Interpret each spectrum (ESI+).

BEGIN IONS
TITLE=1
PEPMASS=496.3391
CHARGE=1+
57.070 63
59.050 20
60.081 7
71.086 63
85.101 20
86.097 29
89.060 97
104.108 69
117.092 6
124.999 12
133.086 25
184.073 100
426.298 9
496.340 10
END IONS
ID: lysophosphatidylcholine; LPC 16:0; C24H50NO7P; [M+H]+. Branching and the place of the chain on the backbone are not determined.
Peak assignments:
  496.340 C24H51NO7P+ precursor
  184.073 C9H12O4+•
  117.092 C6H13O2+
  104.108 C5H14NO+
  86.097 C5H12N+
  85.101 C6H13+
  71.086 C5H11+
  60.081 C3H10N+
  59.050 C3H7O+
  57.070 C4H9+

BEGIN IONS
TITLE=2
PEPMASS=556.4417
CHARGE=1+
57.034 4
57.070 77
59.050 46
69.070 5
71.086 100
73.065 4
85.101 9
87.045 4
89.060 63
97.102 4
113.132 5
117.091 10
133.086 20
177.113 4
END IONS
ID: Ion C28H62NO9+, likely [M+NH4]+ of C28H58O9; structure open.
Chance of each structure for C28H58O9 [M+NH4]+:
  CCCCCCCCOCC(C)OCC(C)OCC(C)OCC(C)OCCOCCOCCOCCO (in silico) (0.15)
  not listed (0.85)
Peak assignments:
  133.086 C6H13O3+
  117.091 C6H13O2+
  113.132 C8H17+
  97.102 C7H13+
  89.060 C4H9O2+
  85.101 C6H13+
  71.086 C5H11+
  69.070 C5H9+
  59.050 C3H7O+
  57.070 C4H9+

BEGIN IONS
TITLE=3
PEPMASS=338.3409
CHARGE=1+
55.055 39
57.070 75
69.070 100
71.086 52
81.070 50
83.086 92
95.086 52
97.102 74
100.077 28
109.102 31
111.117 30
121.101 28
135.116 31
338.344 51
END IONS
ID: The ion is C22H44NO+.
Peak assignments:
  338.344 C22H44NO+ precursor
  121.101 C9H13+
  111.117 C8H15+
  109.102 C8H13+
  100.077 C5H10NO+
  97.102 C7H13+
  95.086 C7H11+
  83.086 C6H11+
  81.070 C6H9+
  71.086 C5H11+
  69.070 C5H9+
  57.070 C4H9+
  55.055 C4H7+

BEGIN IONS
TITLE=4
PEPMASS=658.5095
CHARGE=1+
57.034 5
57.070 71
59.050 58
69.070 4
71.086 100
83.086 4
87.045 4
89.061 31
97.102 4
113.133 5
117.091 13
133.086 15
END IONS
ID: Ion C33H72NO11+, likely [M+NH4]+ of C33H68O11; structure open.
Chance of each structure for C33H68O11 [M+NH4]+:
  CCCCCCCCOCC(C)OCC(C)OCC(C)OCC(C)OCC(C)OCCOCCOCCOCCOCCO (in silico) (0.19)
  not listed (0.81)
Peak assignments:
  133.086 C6H13O3+
  117.091 C6H13O2+
  113.133 C8H17+
  89.061 C4H9O2+
  71.086 C5H11+
  59.050 C3H7O+
  57.070 C4H9+
  57.034 C3H5O+

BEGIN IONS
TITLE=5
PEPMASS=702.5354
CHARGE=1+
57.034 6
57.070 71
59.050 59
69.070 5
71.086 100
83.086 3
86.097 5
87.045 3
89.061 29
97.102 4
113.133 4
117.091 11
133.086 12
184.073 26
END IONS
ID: Ion C35H76NO12+, likely [M+NH4]+ of C35H72O12; structure open.
Chance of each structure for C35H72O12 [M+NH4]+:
  CCCCCCCCOCC(C)OCC(C)OCC(C)OCC(C)OCC(C)OCCOCCOCCOCCOCCOCCO (in silico) (0.13)
  CCCCCCCCCCCCCOCCOCCOCCOCCOCCOCCOCCOCCOCCOCCOCCO (0.07)
  not listed (0.80)
Peak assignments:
  133.086 C6H13O3+
  117.091 C6H13O2+
  113.133 C8H17+
  97.102 C7H13+
  89.061 C4H9O2+
  71.086 C5H11+
  69.070 C5H9+
  59.050 C3H7O+
  57.070 C4H9+
  57.034 C3H5O+

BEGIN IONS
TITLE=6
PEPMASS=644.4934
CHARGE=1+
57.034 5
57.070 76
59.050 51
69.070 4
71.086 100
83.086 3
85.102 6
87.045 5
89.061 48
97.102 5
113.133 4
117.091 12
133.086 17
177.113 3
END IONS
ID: Ion C32H70NO11+, likely [M+NH4]+ of C32H66O11; structure open.
Chance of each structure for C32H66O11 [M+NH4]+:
  CCCCCCCCOCC(C)OCC(C)OCC(C)OCC(C)OCCOCCOCCOCCOCCOCCO (in silico) (0.18)
  CCCCCCCCCCCCOCCOCCOCCOCCOCCOCCOCCOCCOCCOCCO (0.04)
  not listed (0.78)
Peak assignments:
  133.086 C6H13O3+
  117.091 C6H13O2+
  113.133 C8H17+
  97.102 C7H13+
  89.061 C4H9O2+
  87.045 C4H7O2+
  85.102 C6H13+
  71.086 C5H11+
  69.070 C5H9+
  59.050 C3H7O+
  57.070 C4H9+
  57.034 C3H5O+

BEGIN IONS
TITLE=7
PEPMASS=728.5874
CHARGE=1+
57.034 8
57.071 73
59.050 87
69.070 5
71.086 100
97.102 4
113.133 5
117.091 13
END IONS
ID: Ion C38H82NO11+, likely [M+NH4]+ of C38H78O11; structure open. Class: Organooxygen compounds.
Chance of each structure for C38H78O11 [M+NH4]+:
  CCCCCCCCOC(C)COC(C)COC(C)COC(C)COC(C)COC(C)COC(C)COC(C)COC(C)COC(C)CO (0.14)
  CCCCCCCCOCC(C)OCC(C)OCC(C)OCC(C)OCC(C)OCC(C)OCC(C)OCC(C)OCC(C)OCC(C)O (in silico) (0.09)
  not listed (0.77)
Peak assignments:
  117.091 C6H13O2+
  113.133 C8H17+
  71.086 C5H11+
  69.070 C5H9+
  59.050 C3H7O+
  57.071 C4H9+
  57.034 C3H5O+

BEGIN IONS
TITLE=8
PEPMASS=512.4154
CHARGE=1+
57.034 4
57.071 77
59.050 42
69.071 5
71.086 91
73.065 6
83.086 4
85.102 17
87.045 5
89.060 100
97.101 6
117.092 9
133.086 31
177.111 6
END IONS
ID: Ion C26H58NO8+, likely [M+NH4]+ of C26H54O8; structure open.
Chance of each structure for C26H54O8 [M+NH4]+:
  CCCCCCCCOCC(C)OCC(C)OCC(C)OCC(C)OCCOCCOCCO (in silico) (0.18)
  Dodecylheptaglycol, CCCCCCCCCCCCOCCOCCOCCOCCOCCOCCOCCO (0.05)
  not listed (0.77)
Peak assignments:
  133.086 C6H13O3+
  117.092 C6H13O2+
  97.101 C7H13+
  89.060 C4H9O2+
  87.045 C4H7O2+
  85.102 C6H13+
  73.065 C4H9O+
  71.086 C5H11+
  69.071 C5H9+
  59.050 C3H7O+
  57.071 C4H9+

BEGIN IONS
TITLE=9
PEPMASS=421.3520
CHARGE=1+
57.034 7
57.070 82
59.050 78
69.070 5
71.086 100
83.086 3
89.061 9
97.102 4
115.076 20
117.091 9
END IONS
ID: Ion C23H49O6+, likely [M+H]+ of C23H48O6; structure open.
Chance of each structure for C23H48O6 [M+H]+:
  CCCCCCCCOCC(C)OCC(C)OCC(C)OCC(C)OCC(C)O (in silico) (0.08)
  CCCCCCCCOC(C)COC(C)COC(C)COC(C)COC(C)CO (0.06)
  CCCCC(CC)COCC(C)OCC(C)OCC(C)OCC(C)OCC(C)O (in silico) (0.06)
  CCCCC(CC)COC(C)COC(C)COC(C)COC(C)COC(C)CO (0.03)
  not listed (0.77)
Peak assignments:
  117.091 C6H13O2+
  115.076 C6H11O2+
  97.102 C7H13+
  71.086 C5H11+
  69.070 C5H9+
  59.050 C3H7O+
  57.070 C4H9+
  57.034 C3H5O+

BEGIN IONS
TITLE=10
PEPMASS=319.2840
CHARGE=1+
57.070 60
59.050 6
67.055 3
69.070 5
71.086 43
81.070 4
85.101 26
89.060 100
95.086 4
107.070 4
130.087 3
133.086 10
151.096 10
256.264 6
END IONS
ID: [M+H]+ of Triethylene Glycol Monododecyl Ether (C18H38O4); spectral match. C(CCCCCCCC)CCCOCCOCCOCCO Chain, branch and double-bond positions are not determined. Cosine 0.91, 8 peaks.
Peak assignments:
  85.101 C6H13+
  71.086 C5H11+
  69.070 C5H9+
  59.050 C3H7O+
  57.070 C4H9+

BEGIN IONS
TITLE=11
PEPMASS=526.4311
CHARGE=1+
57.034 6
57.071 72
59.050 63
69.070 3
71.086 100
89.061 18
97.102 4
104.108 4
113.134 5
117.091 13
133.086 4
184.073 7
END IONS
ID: Ion C27H60NO8+, likely [M+NH4]+ of C27H56O8; structure open.
Chance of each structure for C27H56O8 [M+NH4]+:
  CCCCCCCCOCC(C)OCC(C)OCC(C)OCC(C)OCC(C)OCCOCCO (in silico) (0.15)
  CCCCCCCCCCCCCOCCOCCOCCOCCOCCOCCOCCO (0.03)
  not listed (0.82)
Peak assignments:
  117.091 C6H13O2+
  113.134 C8H17+
  97.102 C7H13+
  71.086 C5H11+
  59.050 C3H7O+
  57.071 C4H9+
  57.034 C3H5O+

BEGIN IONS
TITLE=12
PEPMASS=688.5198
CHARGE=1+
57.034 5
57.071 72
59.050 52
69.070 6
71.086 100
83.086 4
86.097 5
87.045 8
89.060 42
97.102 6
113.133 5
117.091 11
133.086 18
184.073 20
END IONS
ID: Ion C34H74NO12+, likely [M+NH4]+ of C34H70O12; structure open.
Chance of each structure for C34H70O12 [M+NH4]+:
  CCCCCCCCOCC(C)OCC(C)OCC(C)OCC(C)OCCOCCOCCOCCOCCOCCOCCO (in silico) (0.21)
  not listed (0.79)
Peak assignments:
  133.086 C6H13O3+
  117.091 C6H13O2+
  113.133 C8H17+
  97.102 C7H13+
  89.060 C4H9O2+
  87.045 C4H7O2+
  71.086 C5H11+
  69.070 C5H9+
  59.050 C3H7O+
  57.071 C4H9+
  57.034 C3H5O+

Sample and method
Source given for the study: Rattus norvegicus
Acquired on: Thermo Q Exactive HF-X Orbitrap
Sample metadata: method: positive ion mode, reversed phase HSS T3; material: Rat H9C2 cell line; chromatography: Reversed phase; ACQUITY UPLC HSS T3 (100 x 2.1mm,1.8um)
Study: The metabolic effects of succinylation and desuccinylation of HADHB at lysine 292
